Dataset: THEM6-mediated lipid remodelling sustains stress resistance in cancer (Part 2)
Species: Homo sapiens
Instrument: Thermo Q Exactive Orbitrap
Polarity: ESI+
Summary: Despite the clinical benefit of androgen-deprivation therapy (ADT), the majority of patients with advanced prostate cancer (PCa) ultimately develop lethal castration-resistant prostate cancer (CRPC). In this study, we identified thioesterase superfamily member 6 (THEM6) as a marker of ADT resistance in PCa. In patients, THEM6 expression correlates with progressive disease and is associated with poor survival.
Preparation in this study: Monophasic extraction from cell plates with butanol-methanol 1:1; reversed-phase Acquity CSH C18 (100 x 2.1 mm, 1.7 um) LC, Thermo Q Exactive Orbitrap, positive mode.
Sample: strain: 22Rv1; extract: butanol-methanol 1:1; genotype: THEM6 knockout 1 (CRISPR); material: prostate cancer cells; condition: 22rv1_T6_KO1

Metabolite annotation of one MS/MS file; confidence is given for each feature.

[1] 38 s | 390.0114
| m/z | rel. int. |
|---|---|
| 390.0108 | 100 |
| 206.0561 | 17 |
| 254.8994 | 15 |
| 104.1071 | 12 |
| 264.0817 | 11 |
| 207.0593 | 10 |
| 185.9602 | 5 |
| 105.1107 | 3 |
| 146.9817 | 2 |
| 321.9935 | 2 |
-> Unknown.

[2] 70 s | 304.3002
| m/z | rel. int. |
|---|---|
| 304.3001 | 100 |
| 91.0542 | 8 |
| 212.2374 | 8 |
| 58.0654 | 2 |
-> Benzododecinium, CCCCCCCCCCCC[N+](C)(C)Cc1ccccc1 or a close isomer (C21H38N, [M]+). Class: Benzene and substituted derivatives. (p = 0.97).
Structure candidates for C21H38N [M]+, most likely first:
0.97 Benzododecinium, CCCCCCCCCCCC[N+](C)(C)Cc1ccccc1
0.03 none of these
Peak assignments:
304.3001: C21H38N+ (precursor)
212.2374: C14H30N+ loss of C7H8
91.0542: C7H7+
58.0654: C3H8N+

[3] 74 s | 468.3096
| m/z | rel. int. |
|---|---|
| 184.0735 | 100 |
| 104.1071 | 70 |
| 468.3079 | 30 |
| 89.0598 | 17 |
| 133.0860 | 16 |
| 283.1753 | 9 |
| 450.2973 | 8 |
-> Lipid: LPC 14:0 (C22H46NO7P, [M+H]+).
Peak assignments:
468.3079: C22H47NO7P+ (precursor)
450.2973: C22H45NO6P+ loss of H2O
184.0735: C5H15NO4P+
133.0860: C6H13O3+
104.1071: C5H14NO+
89.0598: C4H9O2+

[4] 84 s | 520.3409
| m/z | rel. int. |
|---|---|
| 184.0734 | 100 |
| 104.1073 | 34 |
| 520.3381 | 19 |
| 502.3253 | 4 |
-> Fragments are those of a lysophosphatidylcholine. Mass fits LPC 18:2, C26H50NO7P, as [M+H]+.
Peak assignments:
520.3381: C26H51NO7P+ (precursor)
184.0734: C5H15NO4P+
104.1073: C5H14NO+

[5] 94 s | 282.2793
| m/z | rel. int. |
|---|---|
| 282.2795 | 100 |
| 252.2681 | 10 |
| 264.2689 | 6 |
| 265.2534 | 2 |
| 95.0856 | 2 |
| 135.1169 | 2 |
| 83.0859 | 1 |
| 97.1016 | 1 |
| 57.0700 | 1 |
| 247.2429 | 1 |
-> The ion is C18H36NO+. (p = 1.00).
Peak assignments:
282.2795: C18H36NO+ (precursor)
265.2534: C18H33O+ loss of NH3
264.2689: C18H34N+ loss of H2O
252.2681: C17H34N+ loss of CH2O
247.2429: C18H31+ loss of H2O + NH3
135.1169: C10H15+
97.1016: C7H13+
95.0856: C7H11+
83.0859: C6H11+
57.0700: C4H9+

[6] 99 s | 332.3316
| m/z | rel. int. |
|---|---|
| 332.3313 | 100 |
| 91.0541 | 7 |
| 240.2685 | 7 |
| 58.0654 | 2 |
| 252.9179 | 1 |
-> Benzyl-dimethyl-tetradecylammonium, CCCCCCCCCCCCCC[N+](C)(C)Cc1ccccc1 or a close isomer (C23H42N, [M]+). Class: Benzene and substituted derivatives. (p = 0.96).
Structure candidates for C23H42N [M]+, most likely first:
0.96 Benzyl-dimethyl-tetradecylammonium, CCCCCCCCCCCCCC[N+](C)(C)Cc1ccccc1
0.04 none of these
Peak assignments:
332.3313: C23H42N+ (precursor)
240.2685: C16H34N+ loss of C7H8
91.0541: C7H7+
58.0654: C3H8N+

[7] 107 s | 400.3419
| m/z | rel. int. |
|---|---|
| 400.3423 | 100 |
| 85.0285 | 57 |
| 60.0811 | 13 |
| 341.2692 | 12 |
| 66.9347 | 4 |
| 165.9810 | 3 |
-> Lipid: CAR 16:0 (C23H45NO4, [M+H]+).
Peak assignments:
400.3423: C23H46NO4+ (precursor)
341.2692: C20H37O4+ loss of C3H9N
85.0285: C4H5O2+
60.0811: C3H10N+

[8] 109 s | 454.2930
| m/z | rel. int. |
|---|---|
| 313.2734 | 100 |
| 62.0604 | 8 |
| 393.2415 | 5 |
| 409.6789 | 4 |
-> Fragments are those of a lysophosphatidylethanolamine. Mass fits LPE 16:0, C21H44NO7P, as [M+H]+.
Peak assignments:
393.2415: C19H38O6P+ loss of C2H7NO
313.2734: C19H37O3+
62.0604: C2H8NO+

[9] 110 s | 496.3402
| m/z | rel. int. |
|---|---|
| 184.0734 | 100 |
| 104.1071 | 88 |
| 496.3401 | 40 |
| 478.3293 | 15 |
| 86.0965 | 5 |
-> lysophosphatidylcholine; LPC 16:0; C24H50NO7P; [M+H]+. Branching and the place of the chain on the backbone are not determined.
Peak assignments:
496.3401: C24H51NO7P+ (precursor)
478.3293: C24H49NO6P+ loss of H2O
184.0734: C5H15NO4P+
104.1071: C5H14NO+
86.0965: C5H12N+

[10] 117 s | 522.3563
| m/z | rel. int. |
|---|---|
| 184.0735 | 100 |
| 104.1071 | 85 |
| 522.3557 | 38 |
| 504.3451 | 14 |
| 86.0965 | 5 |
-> Level 3: LPC 18:1 | C26H52NO7P | [M+H]+.
Peak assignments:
522.3557: C26H53NO7P+ (precursor)
504.3451: C26H51NO6P+ loss of H2O
184.0735: C5H15NO4P+
104.1071: C5H14NO+
86.0965: C5H12N+

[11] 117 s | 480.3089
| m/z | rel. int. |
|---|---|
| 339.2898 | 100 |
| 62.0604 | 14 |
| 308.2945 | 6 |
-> Lipid: LPE 18:1 (C23H46NO7P, [M+H]+).
Peak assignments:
339.2898: C21H39O3+
308.2945: C20H38NO+
62.0604: C2H8NO+

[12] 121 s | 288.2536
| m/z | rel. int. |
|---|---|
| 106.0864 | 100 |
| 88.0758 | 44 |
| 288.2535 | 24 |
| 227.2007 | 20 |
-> Lauryl diethanolamide, CCCCCCCCCCCC(=O)N(CCO)CCO or a close isomer (C16H33NO3, [M+H]+). Class: Fatty Acyls. (p = 0.99).
Structure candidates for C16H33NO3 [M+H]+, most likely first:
0.16 Lauryl diethanolamide, CCCCCCCCCCCC(=O)N(CCO)CCO
0.84 none of these
Peak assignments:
288.2535: C16H34NO3+ (precursor)
227.2007: C14H27O2+ loss of C2H7NO
106.0864: C4H12NO2+
88.0758: C4H10NO+

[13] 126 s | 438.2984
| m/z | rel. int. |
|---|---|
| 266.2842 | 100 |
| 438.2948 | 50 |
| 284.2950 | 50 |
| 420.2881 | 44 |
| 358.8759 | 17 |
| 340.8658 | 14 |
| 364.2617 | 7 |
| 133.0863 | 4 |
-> [M+H]+ of C21H44NO6P. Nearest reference: LPE O-16:1; the fit is partial. Belongs to ether lysophosphatidylethanolamine.
Peak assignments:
438.2948: C21H45NO6P+ (precursor)
420.2881: C21H43NO5P+ loss of H2O
364.2617: C18H39NO4P+ loss of C3H6O2
284.2950: C18H38NO+
266.2842: C18H36N+

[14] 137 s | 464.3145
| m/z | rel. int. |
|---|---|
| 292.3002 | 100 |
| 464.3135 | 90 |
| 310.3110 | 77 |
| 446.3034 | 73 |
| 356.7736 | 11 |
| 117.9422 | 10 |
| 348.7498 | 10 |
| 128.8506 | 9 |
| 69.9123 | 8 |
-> [M+H]+ of LPE O-18:2, C23H46NO6P. (p = 0.93).
Peak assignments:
464.3135: C23H47NO6P+ (precursor)
446.3034: C23H45NO5P+ loss of H2O
310.3110: C20H40NO+
292.3002: C20H38N+

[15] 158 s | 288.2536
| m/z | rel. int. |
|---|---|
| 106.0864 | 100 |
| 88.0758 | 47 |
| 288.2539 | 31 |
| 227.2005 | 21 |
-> [M+H]+, C16H33NO3, CCCCCCCCCCCC(=O)N(CCO)CCO, Lauryl diethanolamide [level 2] The spectrum does not place double bonds or branches. Belongs to Fatty Acyls.
Peak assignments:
288.2539: C16H34NO3+ (precursor)
227.2005: C14H27O2+ loss of C2H7NO
106.0864: C4H12NO2+
88.0758: C4H10NO+

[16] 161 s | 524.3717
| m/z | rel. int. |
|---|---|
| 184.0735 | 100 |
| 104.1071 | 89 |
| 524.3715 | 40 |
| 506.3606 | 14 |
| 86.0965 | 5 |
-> lysophosphatidylcholine; LPC 18:0; C26H54NO7P; [M+H]+.
Peak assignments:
524.3715: C26H55NO7P+ (precursor)
506.3606: C26H53NO6P+ loss of H2O
184.0735: C5H15NO4P+
104.1071: C5H14NO+
86.0965: C5H12N+

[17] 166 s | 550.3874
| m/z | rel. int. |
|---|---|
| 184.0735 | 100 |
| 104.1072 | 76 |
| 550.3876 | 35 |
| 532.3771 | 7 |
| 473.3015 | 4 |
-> [M+H]+ of LPC 20:1, C28H56NO7P (rule-based lipid annotation).
Peak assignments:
550.3876: C28H57NO7P+ (precursor)
532.3771: C28H55NO6P+ loss of H2O
473.3015: C25H46O6P+ loss of C3H11NO
184.0735: C5H15NO4P+
104.1072: C5H14NO+

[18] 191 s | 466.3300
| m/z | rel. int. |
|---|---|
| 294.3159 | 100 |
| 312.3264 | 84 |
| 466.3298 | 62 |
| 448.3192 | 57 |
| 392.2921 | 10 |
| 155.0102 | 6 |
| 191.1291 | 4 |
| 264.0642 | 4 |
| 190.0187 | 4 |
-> Ion C23H49NO6P+, likely [M+H]+ of C23H48NO6P; structure open. Class: Glycerophospholipids. (p = 0.98).
Peak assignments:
466.3298: C23H49NO6P+ (precursor)
448.3192: C23H47NO5P+ loss of H2O
392.2921: C20H43NO4P+ loss of C3H6O2
312.3264: C20H42NO+
294.3159: C20H40N+
155.0102: C3H8O5P+

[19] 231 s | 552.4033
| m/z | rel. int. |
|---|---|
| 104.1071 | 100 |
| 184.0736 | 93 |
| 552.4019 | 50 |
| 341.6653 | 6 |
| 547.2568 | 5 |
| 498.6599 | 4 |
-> lysophosphatidylcholine; LPC 20:0; C28H58NO7P; [M+H]+.
Peak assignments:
552.4019: C28H59NO7P+ (precursor)
184.0736: C5H15NO4P+
104.1071: C5H14NO+

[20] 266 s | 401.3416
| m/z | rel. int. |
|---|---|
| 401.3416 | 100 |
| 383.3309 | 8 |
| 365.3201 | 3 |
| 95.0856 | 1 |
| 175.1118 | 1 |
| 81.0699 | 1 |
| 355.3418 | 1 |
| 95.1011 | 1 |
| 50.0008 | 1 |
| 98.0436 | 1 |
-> The ion is C27H45O2+. Class: Steroids and steroid derivatives. (p = 1.00).
Peak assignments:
401.3416: C27H45O2+ (precursor)
383.3309: C27H43O+ loss of H2O
365.3201: C27H41+ loss of 2 H2O
175.1118: C12H15O+
95.0856: C7H11+
81.0699: C6H9+

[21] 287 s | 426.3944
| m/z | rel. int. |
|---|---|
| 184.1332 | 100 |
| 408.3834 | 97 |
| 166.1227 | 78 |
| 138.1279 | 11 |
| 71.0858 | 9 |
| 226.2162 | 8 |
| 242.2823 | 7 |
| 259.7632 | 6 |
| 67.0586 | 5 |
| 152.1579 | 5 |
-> Ion C26H52NO3+, likely [M+H]+ of C26H51NO3; structure open. Class: Fatty Acyls. (p = 0.91).
Structure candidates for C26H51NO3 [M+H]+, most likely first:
0.20 CCCCCCCCCCCCCCCCNC(=O)CCCCCCCCC(=O)O (in silico)
0.80 none of these
Peak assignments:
408.3834: C26H50NO2+ loss of H2O
226.2162: C14H28NO+
184.1332: C10H18NO2+
166.1227: C10H16NO+
138.1279: C9H16N+
71.0858: C5H11+

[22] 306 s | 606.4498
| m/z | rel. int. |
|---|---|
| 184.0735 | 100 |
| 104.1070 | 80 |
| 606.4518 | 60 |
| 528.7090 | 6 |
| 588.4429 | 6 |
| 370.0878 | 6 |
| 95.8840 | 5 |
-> Lipid: LPC 24:1 (C32H64NO7P, [M+H]+). Double-bond position and branching are not determined.
Peak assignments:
606.4518: C32H65NO7P+ (precursor)
184.0735: C5H15NO4P+
104.1070: C5H14NO+

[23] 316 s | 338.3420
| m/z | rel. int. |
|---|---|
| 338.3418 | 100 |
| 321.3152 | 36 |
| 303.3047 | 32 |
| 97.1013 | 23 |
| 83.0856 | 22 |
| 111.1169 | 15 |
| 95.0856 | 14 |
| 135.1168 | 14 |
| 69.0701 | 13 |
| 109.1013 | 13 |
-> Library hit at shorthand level: FA 22:1 amide | C22H43NO | [M+H]+. (fatty acid amide).
Peak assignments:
338.3418: C22H44NO+ (precursor)
321.3152: C22H41O+ loss of NH3
303.3047: C22H39+ loss of H2O + NH3
135.1168: C10H15+
111.1169: C8H15+
109.1013: C8H13+
97.1013: C7H13+
95.0856: C7H11+
83.0856: C6H11+
69.0701: C5H9+

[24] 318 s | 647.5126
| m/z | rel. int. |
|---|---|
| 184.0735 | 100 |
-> [M+H]+ of SM 30:1;O2, C35H71N2O6P (rule-based lipid annotation).
Peak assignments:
184.0735: C5H15NO4P+

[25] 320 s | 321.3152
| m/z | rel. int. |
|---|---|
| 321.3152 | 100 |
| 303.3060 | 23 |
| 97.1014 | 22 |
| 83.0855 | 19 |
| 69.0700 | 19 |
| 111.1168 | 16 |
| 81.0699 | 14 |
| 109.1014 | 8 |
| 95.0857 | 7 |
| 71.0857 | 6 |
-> The ion is C22H41O+. Class: Fatty Acyls. (p = 1.00) Possibly an in-source product of 23.
Peak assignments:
321.3152: C22H41O+ (precursor)
303.3060: C22H39+ loss of H2O
111.1168: C8H15+
109.1014: C8H13+
97.1014: C7H13+
95.0857: C7H11+
83.0855: C6H11+
81.0699: C6H9+
71.0857: C5H11+
69.0700: C5H9+

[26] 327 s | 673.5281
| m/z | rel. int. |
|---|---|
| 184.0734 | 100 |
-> [M+H]+ of SM 32:2;O2, C37H73N2O6P (rule-based lipid annotation).
Peak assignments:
184.0734: C5H15NO4P+

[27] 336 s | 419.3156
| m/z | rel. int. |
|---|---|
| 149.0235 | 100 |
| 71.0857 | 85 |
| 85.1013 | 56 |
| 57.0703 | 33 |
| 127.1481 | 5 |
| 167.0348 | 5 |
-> Level 4: C26H43O4+.
Peak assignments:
167.0348: C8H7O4+
149.0235: C8H5O3+
127.1481: C9H19+
85.1013: C6H13+
71.0857: C5H11+
57.0703: C4H9+

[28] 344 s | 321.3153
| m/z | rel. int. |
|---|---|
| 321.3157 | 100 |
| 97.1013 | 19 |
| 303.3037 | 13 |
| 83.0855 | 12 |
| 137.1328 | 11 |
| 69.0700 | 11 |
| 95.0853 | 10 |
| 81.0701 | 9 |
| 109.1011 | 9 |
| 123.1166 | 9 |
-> The ion is C22H41O+. Class: Fatty Acyls. (p = 1.00).
Peak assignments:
321.3157: C22H41O+ (precursor)
303.3037: C22H39+ loss of H2O
137.1328: C10H17+
123.1166: C9H15+
109.1011: C8H13+
97.1013: C7H13+
95.0853: C7H11+
83.0855: C6H11+
81.0701: C6H9+
69.0700: C5H9+

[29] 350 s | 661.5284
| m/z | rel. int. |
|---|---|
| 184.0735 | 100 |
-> [M+H]+ of SM 31:1;O2, C36H73N2O6P (rule-based lipid annotation). Sum composition; the individual chains are not resolved.
Peak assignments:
184.0735: C5H15NO4P+

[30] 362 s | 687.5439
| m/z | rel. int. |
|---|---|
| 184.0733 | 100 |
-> SM 33:2;O2, C38H75N2O6P, [M+H]+; sphingomyelin by its class-specific fragments.
Peak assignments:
184.0733: C5H15NO4P+

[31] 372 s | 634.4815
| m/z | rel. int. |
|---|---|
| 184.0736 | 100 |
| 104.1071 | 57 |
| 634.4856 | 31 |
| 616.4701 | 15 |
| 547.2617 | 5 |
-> Ion C34H69NO7P+, likely [M+H]+ of C34H68NO7P; structure open. Class: Glycerophospholipids. (p = 1.00).
Peak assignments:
634.4856: C34H69NO7P+ (precursor)
616.4701: C34H67NO6P+ loss of H2O
184.0736: C5H15NO4P+
104.1071: C5H14NO+

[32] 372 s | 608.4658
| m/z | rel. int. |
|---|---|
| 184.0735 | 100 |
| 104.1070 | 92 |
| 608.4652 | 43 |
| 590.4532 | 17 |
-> Lipid: LPC 24:0 (C32H66NO7P, [M+H]+). The spectrum gives chain length, not branching or attachment site.
Peak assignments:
608.4652: C32H67NO7P+ (precursor)
590.4532: C32H65NO6P+ loss of H2O
184.0735: C5H15NO4P+
104.1070: C5H14NO+

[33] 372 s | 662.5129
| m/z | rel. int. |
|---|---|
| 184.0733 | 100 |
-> Level 3: PC O-28:1 | C36H72NO7P | [M+H]+.
Peak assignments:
184.0733: C5H15NO4P+

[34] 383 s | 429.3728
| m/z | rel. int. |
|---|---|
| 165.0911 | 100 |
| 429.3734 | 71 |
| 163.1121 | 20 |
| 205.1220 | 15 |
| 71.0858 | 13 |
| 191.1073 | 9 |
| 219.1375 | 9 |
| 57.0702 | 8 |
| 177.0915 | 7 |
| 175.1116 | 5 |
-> The ion is C29H49O2+. Class: Prenol lipids. (p = 0.99).
Peak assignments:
429.3734: C29H49O2+ (precursor)
219.1375: C14H19O2+
205.1220: C13H17O2+
191.1073: C12H15O2+
177.0915: C11H13O2+
175.1116: C12H15O+
165.0911: C10H13O2+
163.1121: C11H15O+
71.0858: C5H11+
57.0702: C4H9+

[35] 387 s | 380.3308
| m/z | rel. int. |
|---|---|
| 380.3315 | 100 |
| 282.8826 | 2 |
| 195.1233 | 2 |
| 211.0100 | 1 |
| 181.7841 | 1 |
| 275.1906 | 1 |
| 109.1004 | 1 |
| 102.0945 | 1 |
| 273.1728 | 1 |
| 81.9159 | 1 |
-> Unknown.

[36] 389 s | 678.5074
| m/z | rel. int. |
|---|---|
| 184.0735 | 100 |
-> Ion C36H73NO8P+, likely [M+H]+ of C36H72NO8P; structure open. Class: Glycerophospholipids. (p = 1.00).
Peak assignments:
184.0735: C5H15NO4P+

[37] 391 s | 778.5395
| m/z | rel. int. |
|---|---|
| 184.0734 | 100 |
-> [M+H]+ of PC 36:6, C44H76NO8P (rule-based lipid annotation). Only the total of carbons and double bonds is known.
Peak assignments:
184.0734: C5H15NO4P+

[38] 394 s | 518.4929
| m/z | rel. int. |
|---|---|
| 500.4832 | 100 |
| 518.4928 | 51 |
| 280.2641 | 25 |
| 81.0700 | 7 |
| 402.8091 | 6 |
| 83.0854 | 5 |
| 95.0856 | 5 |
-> Best ion formula, uncertain: C34H64NO2+. (p = 0.75).
Peak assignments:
518.4928: C34H64NO2+ (precursor)
500.4832: C34H62NO+ loss of H2O
280.2641: C18H34NO+
95.0856: C7H11+
83.0854: C6H11+
81.0700: C6H9+
